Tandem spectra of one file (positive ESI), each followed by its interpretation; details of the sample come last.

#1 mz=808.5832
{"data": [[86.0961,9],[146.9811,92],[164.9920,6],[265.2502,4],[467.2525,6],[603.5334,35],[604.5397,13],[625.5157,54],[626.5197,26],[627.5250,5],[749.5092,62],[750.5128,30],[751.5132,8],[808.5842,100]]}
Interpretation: Level 3: C44H84NO8P | [M+Na]+ | PC 36:2 or isomer. Only the total of carbons and double bonds is known. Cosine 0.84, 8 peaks. Elutes at 9.9 min.
Peaks: 86.0961 = C5H12N+ | 146.9811 = C2H5NaO4P+ | 749.5092 = C41H75NaO8P+ | 808.5842 = C44H84NNaO8P+ (precursor)

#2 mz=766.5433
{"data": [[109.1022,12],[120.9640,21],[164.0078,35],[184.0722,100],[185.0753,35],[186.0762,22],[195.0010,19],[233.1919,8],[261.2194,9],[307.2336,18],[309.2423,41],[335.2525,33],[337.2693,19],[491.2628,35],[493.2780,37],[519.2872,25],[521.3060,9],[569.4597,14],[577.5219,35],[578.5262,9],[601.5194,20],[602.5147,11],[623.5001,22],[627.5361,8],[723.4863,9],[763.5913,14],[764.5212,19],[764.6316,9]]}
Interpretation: Not annotated. Elutes at 10.1 min.

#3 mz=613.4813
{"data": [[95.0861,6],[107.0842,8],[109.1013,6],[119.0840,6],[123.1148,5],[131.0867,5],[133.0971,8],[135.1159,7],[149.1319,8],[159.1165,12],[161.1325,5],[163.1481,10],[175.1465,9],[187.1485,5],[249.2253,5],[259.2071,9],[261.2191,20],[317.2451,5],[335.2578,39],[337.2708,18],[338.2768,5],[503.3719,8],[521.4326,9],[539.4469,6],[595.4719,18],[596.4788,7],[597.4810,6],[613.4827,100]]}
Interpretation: Likely formula C39H64O5 ([M+H]+, ion C39H65O5+). Elutes at 10.1 min.
Peaks: 107.0842 = C8H11+ | 109.1013 = C8H13+ | 119.0840 = C9H11+ | 135.1159 = C10H15+ | 149.1319 = C11H17+ | 159.1165 = C12H15+ | 161.1325 = C12H17+ | 163.1481 = C12H19+ | 175.1465 = C13H19+ | 261.2191 = C18H29O+ | 317.2451 = C21H33O2+ | 335.2578 = C21H35O3+ | 337.2708 = C21H37O3+ | 503.3719 = C31H51O5+ | 521.4326 = C36H57O2+ | 595.4719 = C39H63O4+ | 596.4788 = C39H64O4+• | 613.4827 = C39H65O5+ (precursor)

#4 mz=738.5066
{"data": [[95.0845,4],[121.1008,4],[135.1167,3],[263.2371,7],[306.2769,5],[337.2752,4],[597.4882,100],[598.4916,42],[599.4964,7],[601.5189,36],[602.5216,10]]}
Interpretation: phosphatidylethanolamine; PE 36:5; C41H72NO8P; [M+H]+. Only the total of carbons and double bonds is known. Elutes at 10.2 min.
Peaks: 95.0845 = C7H11+ | 306.2769 = C20H36NO+ | 601.5189 = C39H69O4+

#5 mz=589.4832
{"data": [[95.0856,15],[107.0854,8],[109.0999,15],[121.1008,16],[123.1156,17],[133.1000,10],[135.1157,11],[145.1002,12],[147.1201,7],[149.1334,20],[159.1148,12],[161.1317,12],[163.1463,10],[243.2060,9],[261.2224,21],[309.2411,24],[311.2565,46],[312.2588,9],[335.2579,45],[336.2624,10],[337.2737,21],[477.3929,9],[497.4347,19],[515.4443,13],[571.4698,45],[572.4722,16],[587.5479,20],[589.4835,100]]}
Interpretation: No annotation. Elutes at 10.4 min.

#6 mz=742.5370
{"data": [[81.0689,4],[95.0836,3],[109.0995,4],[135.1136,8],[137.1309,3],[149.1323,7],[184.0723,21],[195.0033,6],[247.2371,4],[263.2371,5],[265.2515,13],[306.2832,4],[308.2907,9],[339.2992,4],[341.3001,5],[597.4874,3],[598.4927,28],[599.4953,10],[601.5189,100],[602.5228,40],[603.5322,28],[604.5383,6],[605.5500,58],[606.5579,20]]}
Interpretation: Ion formula C41H77NO8P+; adduct and structure open. Elutes at 10.4 min.
Peaks: 81.0689 = C6H9+ | 149.1323 = C11H17+ | 184.0723 = C5H15NO4P+ | 195.0033 = C5H8O6P+ | 265.2515 = C18H33O+ | 598.4927 = C35H69NO4P+ | 601.5189 = C39H69O4+ | 603.5322 = C39H71O4+ | 605.5500 = C39H73O4+

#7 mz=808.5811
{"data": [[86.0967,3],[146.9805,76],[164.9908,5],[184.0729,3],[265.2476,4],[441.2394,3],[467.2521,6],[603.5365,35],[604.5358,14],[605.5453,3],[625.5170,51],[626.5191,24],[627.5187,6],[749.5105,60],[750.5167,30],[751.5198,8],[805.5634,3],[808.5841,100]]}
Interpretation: PC 36:2, C44H84NO8P, [M+Na]+ (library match). Sum composition; the individual chains are not resolved. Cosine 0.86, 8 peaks. Elutes at 10.5 min.
Peaks: 86.0967 = C5H12N+ | 146.9805 = C2H5NaO4P+ | 625.5170 = C41H69O4+ | 808.5841 = C44H84NNaO8P+ (precursor)

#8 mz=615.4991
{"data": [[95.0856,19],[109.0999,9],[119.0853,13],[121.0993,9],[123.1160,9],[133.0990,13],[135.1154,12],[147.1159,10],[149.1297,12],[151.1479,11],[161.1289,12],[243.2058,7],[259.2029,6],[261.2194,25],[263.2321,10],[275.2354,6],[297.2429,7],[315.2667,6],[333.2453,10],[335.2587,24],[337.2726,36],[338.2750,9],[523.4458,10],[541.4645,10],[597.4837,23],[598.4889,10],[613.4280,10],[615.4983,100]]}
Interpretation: Tentative composition C39H67O5+. Elutes at 10.5 min.
Peaks: 95.0856 = C7H11+ | 109.0999 = C8H13+ | 119.0853 = C9H11+ | 123.1160 = C9H15+ | 135.1154 = C10H15+ | 147.1159 = C11H15+ | 151.1479 = C11H19+ | 259.2029 = C18H27O+ | 261.2194 = C18H29O+ | 275.2354 = C19H31O+ | 315.2667 = C22H35O+ | 337.2726 = C21H37O3+ | 523.4458 = C36H59O2+ | 597.4837 = C39H65O4+ | 615.4983 = C39H67O5+ (precursor)

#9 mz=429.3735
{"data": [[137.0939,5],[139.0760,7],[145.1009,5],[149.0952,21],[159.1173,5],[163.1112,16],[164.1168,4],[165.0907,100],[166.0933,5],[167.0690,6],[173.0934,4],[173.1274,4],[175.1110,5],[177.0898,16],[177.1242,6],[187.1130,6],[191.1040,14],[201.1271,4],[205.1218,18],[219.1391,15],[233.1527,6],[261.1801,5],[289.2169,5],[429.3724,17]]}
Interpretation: Ion formula C29H49O2+; adduct and structure open. Elutes at 10.5 min.
Ranked candidates: Cc1c(C)c2c(c(C)c1O)C=CC(C)(CCCC(C)CCCC(C)CCCC(C)C)O2 as [M+H]+, p=12% | Tocopherylquinone, CC1=C(C)C(=O)C(CCC(C)(O)CCCC(C)CCCC(C)CCCC(C)C)=C(C)C1=O as [M+H-H2O]+, p=9% | Cc1c(C)c2c(c(C)c1O)CCC(C)(CCCC(C)CCCC(C)CCCC(C)(C)O)O2 as [M+H-H2O]+, p=4% | 13-hydroxy-alpha-tocopherol, Cc1c(C)c2c(c(C)c1O)CCC(C)(CCCC(C)CCCC(C)CCCC(C)CO)O2 as [M+H-H2O]+, p=3% | something else, p=72%
Peaks: 145.1009 = C11H13+ | 149.0952 = C10H13O+ | 163.1112 = C11H15O+ | 165.0907 = C10H13O2+ | 175.1110 = C12H15O+ | 177.0898 = C11H13O2+ | 201.1271 = C14H17O+ | 205.1218 = C13H17O2+ | 233.1527 = C15H21O2+ | 429.3724 = C29H49O2+ (precursor)

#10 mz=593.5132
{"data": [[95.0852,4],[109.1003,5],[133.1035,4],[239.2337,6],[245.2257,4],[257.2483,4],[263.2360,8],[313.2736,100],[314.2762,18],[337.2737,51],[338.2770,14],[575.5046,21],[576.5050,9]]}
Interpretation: Likely formula C37H68O5 ([M+H]+, ion C37H69O5+). Likely class: Glycerolipids. Elutes at 10.6 min.
Peaks: 95.0852 = C7H11+ | 109.1003 = C8H13+ | 263.2360 = C18H31O+ | 313.2736 = C19H37O3+ | 337.2737 = C21H37O3+

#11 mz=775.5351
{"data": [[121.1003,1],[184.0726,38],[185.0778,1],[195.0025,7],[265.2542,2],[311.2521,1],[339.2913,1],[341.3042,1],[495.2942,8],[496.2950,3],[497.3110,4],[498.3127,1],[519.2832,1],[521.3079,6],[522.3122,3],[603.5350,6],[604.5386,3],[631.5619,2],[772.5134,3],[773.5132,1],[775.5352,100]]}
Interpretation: No confident match or formula. Elutes at 10.7 min.

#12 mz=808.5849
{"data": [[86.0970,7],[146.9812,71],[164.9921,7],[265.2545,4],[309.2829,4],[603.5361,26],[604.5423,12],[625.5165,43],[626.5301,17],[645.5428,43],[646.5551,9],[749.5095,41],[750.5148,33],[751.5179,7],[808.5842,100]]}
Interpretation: C44H84NO8P, [M+Na]+: PC 36:2 or an isomer (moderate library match). Only the total of carbons and double bonds is known. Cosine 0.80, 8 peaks. Elutes at 11.0 min.
Peaks: 146.9812 = C2H5NaO4P+ | 750.5148 = C41H76NaO8P+• | 808.5842 = C44H84NNaO8P+ (precursor)

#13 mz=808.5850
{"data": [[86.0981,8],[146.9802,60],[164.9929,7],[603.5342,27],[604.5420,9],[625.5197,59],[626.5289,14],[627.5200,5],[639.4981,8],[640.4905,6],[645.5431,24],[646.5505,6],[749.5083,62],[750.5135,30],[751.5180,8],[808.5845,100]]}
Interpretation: [M+Na]+ of C44H84NO8P. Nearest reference: PC 36:2; the fit is partial. Only the total of carbons and double bonds is known. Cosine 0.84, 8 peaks. Elutes at 11.5 min.
Peaks: 146.9802 = C2H5NaO4P+ | 749.5083 = C41H75NaO8P+ | 808.5845 = C44H84NNaO8P+ (precursor)

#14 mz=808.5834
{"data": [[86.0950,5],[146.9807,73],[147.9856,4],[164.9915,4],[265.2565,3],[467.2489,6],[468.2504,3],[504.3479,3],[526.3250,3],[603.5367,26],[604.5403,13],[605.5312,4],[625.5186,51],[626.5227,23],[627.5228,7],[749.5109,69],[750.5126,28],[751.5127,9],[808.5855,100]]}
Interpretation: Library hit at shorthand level: PC 18:1_18:1 | C44H84NO8P | [M+Na]+. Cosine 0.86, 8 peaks. Elutes at 13.1 min.
Peaks: 86.0950 = C5H12N+ | 146.9807 = C2H5NaO4P+ | 625.5186 = C41H69O4+ | 808.5855 = C44H84NNaO8P+ (precursor)

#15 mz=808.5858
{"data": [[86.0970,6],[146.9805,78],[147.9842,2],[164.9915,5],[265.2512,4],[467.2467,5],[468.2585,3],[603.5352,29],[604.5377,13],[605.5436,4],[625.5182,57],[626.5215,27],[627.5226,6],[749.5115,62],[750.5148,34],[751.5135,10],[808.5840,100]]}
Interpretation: [M+Na]+ of PC 36:2, C44H84NO8P; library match, given at the level the spectrum supports. Sum composition; the individual chains are not resolved. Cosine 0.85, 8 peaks. Elutes at 13.1 min.
Peaks: 146.9805 = C2H5NaO4P+ | 625.5182 = C41H69O4+ | 750.5148 = C41H76NaO8P+• | 808.5840 = C44H84NNaO8P+ (precursor)

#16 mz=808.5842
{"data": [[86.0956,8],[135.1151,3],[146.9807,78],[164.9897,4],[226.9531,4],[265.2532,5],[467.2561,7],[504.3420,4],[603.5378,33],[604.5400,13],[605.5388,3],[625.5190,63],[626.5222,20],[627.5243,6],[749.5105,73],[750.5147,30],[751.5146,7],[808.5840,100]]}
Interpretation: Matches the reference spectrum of PC 36:2: C44H84NO8P, ion [M+Na]+. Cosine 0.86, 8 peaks. Elutes at 13.2 min.
Peaks: 86.0956 = C5H12N+ | 146.9807 = C2H5NaO4P+ | 625.5190 = C41H69O4+ | 808.5840 = C44H84NNaO8P+ (precursor)

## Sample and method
Source given for the study: food metagenome
MS platform: maXis
Study design: Food and beverage samples from Italy, including plants, insects, dairy and processed foods, were profiled by untargeted LC-MS/MS after ethanol-water extraction. The design is a survey of many food types, with no treatment groups.
Material: cooked spinach
Extract: ethanol-water (19:1)
Method: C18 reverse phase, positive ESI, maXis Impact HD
Food source: plant
Project: GFOP - Food - Italy - Italy plate2
Repository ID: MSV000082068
